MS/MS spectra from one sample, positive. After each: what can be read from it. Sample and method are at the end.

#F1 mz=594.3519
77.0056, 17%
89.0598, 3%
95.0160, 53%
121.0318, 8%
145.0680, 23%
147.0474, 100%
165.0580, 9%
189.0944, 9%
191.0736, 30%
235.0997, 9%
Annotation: Not annotated. Retention 4.8 min.

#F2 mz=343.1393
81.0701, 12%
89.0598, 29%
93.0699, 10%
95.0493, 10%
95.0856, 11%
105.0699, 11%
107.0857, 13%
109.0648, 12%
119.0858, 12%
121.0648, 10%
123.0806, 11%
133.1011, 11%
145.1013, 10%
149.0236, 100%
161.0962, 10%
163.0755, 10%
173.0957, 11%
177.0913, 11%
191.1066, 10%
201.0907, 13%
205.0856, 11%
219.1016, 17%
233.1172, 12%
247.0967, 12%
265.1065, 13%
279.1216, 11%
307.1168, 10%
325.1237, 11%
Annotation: Ion C16H23O8+, likely [M+H]+ of C16H22O8; structure open. (p = 0.95). Retention 4.9 min.
Fragment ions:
  m/z 265.1065 C14H17O5+ loss of C2H6O3
  m/z 247.0967 C14H15O4+ loss of C2H8O4
  m/z 233.1172 C14H17O3+
  m/z 219.1016 C13H15O3+
  m/z 205.0856 C12H13O3+
  m/z 201.0907 C13H13O2+
  m/z 191.1066 C12H15O2+
  m/z 177.0913 C11H13O2+
  m/z 173.0957 C12H13O+
  m/z 163.0755 C10H11O2+
  m/z 161.0962 C11H13O+
  m/z 149.0236 C8H5O3+
  m/z 145.1013 C11H13+
  m/z 133.1011 C10H13+
  m/z 123.0806 C8H11O+
  m/z 121.0648 C8H9O+
  m/z 119.0858 C9H11+
  m/z 109.0648 C7H9O+
  m/z 107.0857 C8H11+
  m/z 105.0699 C8H9+
  m/z 95.0856 C7H11+
  m/z 95.0493 C6H7O+
  m/z 93.0699 C7H9+
  m/z 89.0598 C4H9O2+
  m/z 81.0701 C6H9+

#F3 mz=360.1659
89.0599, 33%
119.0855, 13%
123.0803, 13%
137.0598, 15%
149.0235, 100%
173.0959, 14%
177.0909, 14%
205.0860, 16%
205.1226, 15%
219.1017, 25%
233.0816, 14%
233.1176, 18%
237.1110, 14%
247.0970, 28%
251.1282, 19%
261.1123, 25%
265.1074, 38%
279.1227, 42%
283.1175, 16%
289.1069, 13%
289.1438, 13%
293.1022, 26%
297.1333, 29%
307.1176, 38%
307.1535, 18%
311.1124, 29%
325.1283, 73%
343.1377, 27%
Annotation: Ion C16H26NO8+, likely [M+NH4]+ of C16H22O8; structure open. Likely class: Benzene and substituted derivatives. (p = 0.96). Retention 4.9 min.
Candidates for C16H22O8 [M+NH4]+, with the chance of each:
  bis[2-(2-hydroxyethoxy)ethyl] benzene-1,2-dicarboxylate, O=C(OCCOCCO)c1ccccc1C(=O)OCCOCCO, p=0.16
  none of these, p=0.84
Fragment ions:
  m/z 325.1283 C16H21O7+ loss of H2O + NH3
  m/z 311.1124 C15H19O7+ loss of CH7NO
  m/z 307.1176 C16H19O6+ loss of 2 H2O + NH3
  m/z 297.1333 C15H21O6+ loss of CH5NO2
  m/z 293.1022 C15H17O6+ loss of CH9NO2
  m/z 289.1069 C16H17O5+ loss of H9NO3
  m/z 283.1175 C14H19O6+ loss of C2H7NO2
  m/z 279.1227 C15H19O5+ loss of CH7NO3
  m/z 265.1074 C14H17O5+ loss of C2H9NO3
  m/z 261.1123 C15H17O4+ loss of CH9NO4
  m/z 251.1282 C14H19O4+
  m/z 247.0970 C14H15O4+
  m/z 233.1176 C14H17O3+
  m/z 233.0816 C13H13O4+
  m/z 219.1017 C13H15O3+
  m/z 205.1226 C13H17O2+
  m/z 177.0909 C11H13O2+
  m/z 173.0959 C12H13O+
  m/z 149.0235 C8H5O3+
  m/z 137.0598 C8H9O2+
  m/z 123.0803 C8H11O+
  m/z 119.0855 C9H11+
  m/z 89.0599 C4H9O2+

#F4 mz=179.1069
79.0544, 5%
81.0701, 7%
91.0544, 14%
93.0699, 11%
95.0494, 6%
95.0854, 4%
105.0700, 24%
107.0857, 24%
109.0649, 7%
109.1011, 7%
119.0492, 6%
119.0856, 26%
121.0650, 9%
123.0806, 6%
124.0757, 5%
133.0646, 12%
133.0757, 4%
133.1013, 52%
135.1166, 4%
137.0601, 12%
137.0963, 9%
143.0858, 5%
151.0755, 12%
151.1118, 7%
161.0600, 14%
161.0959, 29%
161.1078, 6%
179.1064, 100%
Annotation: The ion is C11H15O2+. (p = 1.00). Retention 4.9 min.
Fragment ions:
  m/z 179.1064 C11H15O2+ precursor
  m/z 161.0959 C11H13O+ loss of H2O
  m/z 151.1118 C10H15O+ loss of CO
  m/z 151.0755 C9H11O2+ loss of C2H4
  m/z 143.0858 C11H11+ loss of 2 H2O
  m/z 137.0963 C9H13O+ loss of C2H2O
  m/z 137.0601 C8H9O2+ loss of C3H6
  m/z 135.1166 C10H15+ loss of CO2
  m/z 133.1013 C10H13+ loss of CH2O2
  m/z 133.0646 C9H9O+ loss of C2H6O
  m/z 123.0806 C8H11O+ loss of C3H4O
  m/z 121.0650 C8H9O+ loss of C3H6O
  m/z 119.0856 C9H11+ loss of C2H4O2
  m/z 119.0492 C8H7O+ loss of C3H8O
  m/z 109.1011 C8H13+ loss of C3H2O2
  m/z 109.0649 C7H9O+ loss of C4H6O
  m/z 107.0857 C8H11+ loss of C3H4O2
  m/z 105.0700 C8H9+ loss of C3H6O2
  m/z 95.0854 C7H11+ loss of C4H4O2
  m/z 95.0494 C6H7O+ loss of C5H8O
  m/z 93.0699 C7H9+ loss of C4H6O2
  m/z 91.0544 C7H7+ loss of C4H8O2
  m/z 81.0701 C6H9+ loss of C5H6O2
  m/z 79.0544 C6H7+

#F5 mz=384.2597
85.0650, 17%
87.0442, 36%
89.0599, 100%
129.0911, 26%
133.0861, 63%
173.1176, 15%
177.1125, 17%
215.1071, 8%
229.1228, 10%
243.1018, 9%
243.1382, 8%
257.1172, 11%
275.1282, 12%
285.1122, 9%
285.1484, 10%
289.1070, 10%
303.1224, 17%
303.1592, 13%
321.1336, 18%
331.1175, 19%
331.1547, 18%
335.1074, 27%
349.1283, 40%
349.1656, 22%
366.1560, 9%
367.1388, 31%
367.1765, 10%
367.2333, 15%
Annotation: Ion C17H38NO8+, likely [M+NH4]+ of C17H34O8; structure open. Likely class: Organooxygen compounds. (p = 0.99). Retention 5.1 min.
Candidates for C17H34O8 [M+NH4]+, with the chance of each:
  C=CCOCCOCCOCCOCCOCCOCCOCCO, p=0.45
  C=C(C)OCCOCCOCCOCCOCCOCCOCCO, p=0.03
  none of these, p=0.52
Fragment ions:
  m/z 367.2333 C17H35O8+ loss of NH3
  m/z 177.1125 C8H17O4+
  m/z 173.1176 C9H17O3+
  m/z 133.0861 C6H13O3+
  m/z 129.0911 C7H13O2+
  m/z 89.0599 C4H9O2+
  m/z 87.0442 C4H7O2+
  m/z 85.0650 C5H9O+

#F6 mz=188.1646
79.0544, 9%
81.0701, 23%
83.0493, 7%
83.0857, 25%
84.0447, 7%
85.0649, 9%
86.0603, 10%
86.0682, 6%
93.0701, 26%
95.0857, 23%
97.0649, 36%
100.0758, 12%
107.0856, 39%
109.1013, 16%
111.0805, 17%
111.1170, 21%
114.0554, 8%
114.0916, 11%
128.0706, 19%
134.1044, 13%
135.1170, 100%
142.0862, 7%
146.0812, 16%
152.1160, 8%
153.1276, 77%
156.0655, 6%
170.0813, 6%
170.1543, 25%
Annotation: The ion is C10H22NO2+. (p = 1.00). Retention 5.1 min.
Fragment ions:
  m/z 170.1543 C10H20NO+ loss of H2O
  m/z 153.1276 C10H17O+ loss of H2O + NH3
  m/z 135.1170 C10H15+ loss of 2 H2O + NH3
  m/z 114.0916 C6H12NO+ loss of C4H10O
  m/z 111.1170 C8H15+ loss of C2H7NO2
  m/z 111.0805 C7H11O+ loss of C3H11NO
  m/z 109.1013 C8H13+ loss of C2H9NO2
  m/z 107.0856 C8H11+ loss of C2H11NO2
  m/z 100.0758 C5H10NO+ loss of C5H12O
  m/z 97.0649 C6H9O+ loss of C4H13NO
  m/z 95.0857 C7H11+ loss of C3H11NO2
  m/z 93.0701 C7H9+ loss of C3H13NO2
  m/z 86.0603 C4H8NO+
  m/z 85.0649 C5H9O+
  m/z 84.0447 C4H6NO+
  m/z 83.0857 C6H11+
  m/z 83.0493 C5H7O+
  m/z 81.0701 C6H9+
  m/z 79.0544 C6H7+

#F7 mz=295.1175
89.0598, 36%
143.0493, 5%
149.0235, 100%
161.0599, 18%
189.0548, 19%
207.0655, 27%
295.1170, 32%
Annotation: The ion is C15H19O6+. (p = 0.92). Retention 5.1 min.
Fragment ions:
  m/z 295.1170 C15H19O6+ precursor
  m/z 207.0655 C11H11O4+ loss of C4H8O2
  m/z 189.0548 C11H9O3+
  m/z 161.0599 C10H9O2+
  m/z 149.0235 C8H5O3+
  m/z 143.0493 C10H7O+
  m/z 89.0598 C4H9O2+

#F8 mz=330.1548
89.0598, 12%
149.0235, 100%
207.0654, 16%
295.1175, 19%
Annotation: Ion C15H24NO7+, likely [M+NH4]+ of C15H20O7; structure open. (p = 0.98). Retention 5.1 min.
Fragment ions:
  m/z 295.1175 C15H19O6+ loss of H2O + NH3
  m/z 149.0235 C8H5O3+
  m/z 89.0598 C4H9O2+

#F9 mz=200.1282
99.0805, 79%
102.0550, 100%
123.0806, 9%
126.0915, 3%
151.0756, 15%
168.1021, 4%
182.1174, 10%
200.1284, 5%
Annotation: The ion is C10H18NO3+. (p = 1.00). Retention 5.1 min.
Fragment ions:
  m/z 200.1284 C10H18NO3+ precursor
  m/z 182.1174 C10H16NO2+ loss of H2O
  m/z 151.0756 C9H11O2+ loss of CH7NO
  m/z 123.0806 C8H11O+ loss of C2H7NO2
  m/z 102.0550 C4H8NO2+ loss of C6H10O
  m/z 99.0805 C6H11O+

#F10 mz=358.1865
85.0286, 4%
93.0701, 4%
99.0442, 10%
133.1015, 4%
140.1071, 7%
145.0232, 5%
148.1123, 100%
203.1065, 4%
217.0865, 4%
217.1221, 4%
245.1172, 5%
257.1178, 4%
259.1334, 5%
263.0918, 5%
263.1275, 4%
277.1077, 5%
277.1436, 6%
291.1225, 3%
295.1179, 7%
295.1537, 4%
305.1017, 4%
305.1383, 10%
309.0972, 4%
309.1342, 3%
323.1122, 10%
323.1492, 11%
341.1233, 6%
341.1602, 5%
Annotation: The ion is C17H28NO7+. (p = 0.96). Retention 5.1 min.
Fragment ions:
  m/z 341.1602 C17H25O7+ loss of NH3
  m/z 323.1492 C17H23O6+ loss of H2O + NH3
  m/z 305.1383 C17H21O5+ loss of 2 H2O + NH3
  m/z 295.1179 C15H19O6+ loss of C2H9NO
  m/z 277.1436 C16H21O4+ loss of CH7NO3
  m/z 277.1077 C15H17O5+ loss of C2H11NO2
  m/z 263.0918 C14H15O5+ loss of C3H13NO2
  m/z 259.1334 C16H19O3+ loss of CH9NO4
  m/z 257.1178 C16H17O3+
  m/z 245.1172 C15H17O3+
  m/z 217.1221 C14H17O2+
  m/z 133.1015 C10H13+
  m/z 99.0442 C5H7O2+

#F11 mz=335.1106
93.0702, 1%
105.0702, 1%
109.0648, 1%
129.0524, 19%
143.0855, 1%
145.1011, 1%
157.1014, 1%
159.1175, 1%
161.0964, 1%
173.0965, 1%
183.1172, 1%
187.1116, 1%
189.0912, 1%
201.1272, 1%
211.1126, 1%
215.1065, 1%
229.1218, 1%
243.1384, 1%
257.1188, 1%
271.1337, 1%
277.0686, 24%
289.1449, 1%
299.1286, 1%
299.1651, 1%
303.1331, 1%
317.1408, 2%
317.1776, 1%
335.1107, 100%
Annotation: Ion C15H20NaO7+, likely [M+Na]+ of C15H20O7; structure open. (p = 0.97). Retention 5.2 min.
Fragment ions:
  m/z 335.1107 C15H20NaO7+ precursor
  m/z 277.0686 C12H14NaO6+ loss of C3H6O
  m/z 215.1065 C14H15O2+
  m/z 187.1116 C13H15O+
  m/z 159.1175 C12H15+
  m/z 157.1014 C12H13+
  m/z 129.0524 C4H10NaO3+

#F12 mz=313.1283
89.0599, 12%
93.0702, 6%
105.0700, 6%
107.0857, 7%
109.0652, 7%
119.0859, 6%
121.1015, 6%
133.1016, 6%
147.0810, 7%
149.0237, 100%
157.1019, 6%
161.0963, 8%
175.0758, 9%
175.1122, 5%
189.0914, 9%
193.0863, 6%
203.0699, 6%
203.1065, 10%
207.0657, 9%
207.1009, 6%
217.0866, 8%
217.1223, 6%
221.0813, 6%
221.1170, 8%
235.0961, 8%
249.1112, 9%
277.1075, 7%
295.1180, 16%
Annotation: Ion C15H21O7+, likely [M+H]+ of C15H20O7; structure open. (p = 0.85). Retention 5.2 min.
Fragment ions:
  m/z 295.1180 C15H19O6+ loss of H2O
  m/z 277.1075 C15H17O5+ loss of 2 H2O
  m/z 235.0961 C13H15O4+ loss of C2H6O3
  m/z 221.1170 C13H17O3+ loss of C2H4O4
  m/z 221.0813 C12H13O4+ loss of C3H8O3
  m/z 217.1223 C14H17O2+ loss of CH4O5
  m/z 217.0866 C13H13O3+ loss of C2H8O4
  m/z 207.1009 C12H15O3+
  m/z 207.0657 C11H11O4+
  m/z 203.1065 C13H15O2+
  m/z 203.0699 C12H11O3+
  m/z 193.0863 C11H13O3+
  m/z 189.0914 C12H13O2+
  m/z 175.1122 C12H15O+
  m/z 175.0758 C11H11O2+
  m/z 161.0963 C11H13O+
  m/z 157.1019 C12H13+
  m/z 149.0237 C8H5O3+
  m/z 147.0810 C10H11O+
  m/z 133.1016 C10H13+
  m/z 121.1015 C9H13+
  m/z 119.0859 C9H11+
  m/z 109.0652 C7H9O+
  m/z 107.0857 C8H11+
  m/z 105.0700 C8H9+
  m/z 93.0702 C7H9+
  m/z 89.0599 C4H9O2+

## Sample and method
Source given for the study: environmental samples
Instrument: Q Exactive
Sample: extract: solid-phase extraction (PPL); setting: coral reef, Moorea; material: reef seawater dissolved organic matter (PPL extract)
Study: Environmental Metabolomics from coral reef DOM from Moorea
